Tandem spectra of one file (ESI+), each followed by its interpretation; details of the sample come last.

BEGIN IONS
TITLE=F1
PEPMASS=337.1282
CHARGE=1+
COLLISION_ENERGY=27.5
79.0549 24 C6H7+
105.0703 75 C8H9+
121.0650 71 C8H9O+
133.0648 27 C9H9O+
145.1012 64 C11H13+ loss of C6H8O7
158.0726 35 C11H10O+•
173.0961 100 C12H13O+ loss of C5H8O6
187.1117 59 C13H15O+ loss of C4H6O6
197.0960 27 C14H13O+ loss of C3H8O6
215.1067 62 C14H15O2+ loss of C3H6O5
END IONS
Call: Ion C17H21O7+, likely [M+H]+ of C17H20O7; structure open.

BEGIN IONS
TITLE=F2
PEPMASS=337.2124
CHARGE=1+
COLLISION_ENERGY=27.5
72.0816 100 C4H10N+
84.0814 9 C5H10N+
219.0201 8
266.1388 21 C14H20NO4+ loss of C4H9N
320.1857 21 C18H26NO4+ loss of NH3
332.1041 6
337.2123 22 precursor
END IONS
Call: Ion C18H29N2O4+, likely [M+H]+ of C18H28N2O4; structure open.
Chance of each structure for C18H28N2O4 [M+H]+: Acebutolol, CCCC(=O)Nc1ccc(OCC(O)CNC(C)C)c(C(C)=O)c1, p=0.22 | something else, p=0.78

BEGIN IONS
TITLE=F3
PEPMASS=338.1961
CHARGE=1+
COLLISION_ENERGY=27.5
84.0814 11 C5H10N+
85.0291 5 C4H5O2+
122.0968 5 C8H12N+
136.1121 6 C9H14N+
162.1277 5 C11H16N+ loss of C7H12O5
210.1488 16 C12H20NO2+ loss of C6H8O3
236.1647 17 C14H22NO2+ loss of C4H6O3
264.1595 13 C15H22NO3+ loss of C3H6O2
320.1857 13 C18H26NO4+ loss of H2O
338.1960 100 precursor
END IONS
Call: Ion C18H28NO5+, likely [M+H]+ of C18H27NO5; structure open.
Chance of each structure for C18H27NO5 [M+H]+: COc1c(C(=O)C(C)C2C(O)CCCN3CCCC23)oc(O)c1C, p=0.10 | Tuberospironine, CC1CC(C2CCC3N2CCCCC32OC(=O)C(C)C2O)OC1=O, p=0.07 | something else, p=0.83

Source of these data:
Species named by the depositors: Stemona japonica
Mass spectrometer: Q Exactive
Data set: Reference metabolome of Stemona japonica, several tissues, redundant spectra removed
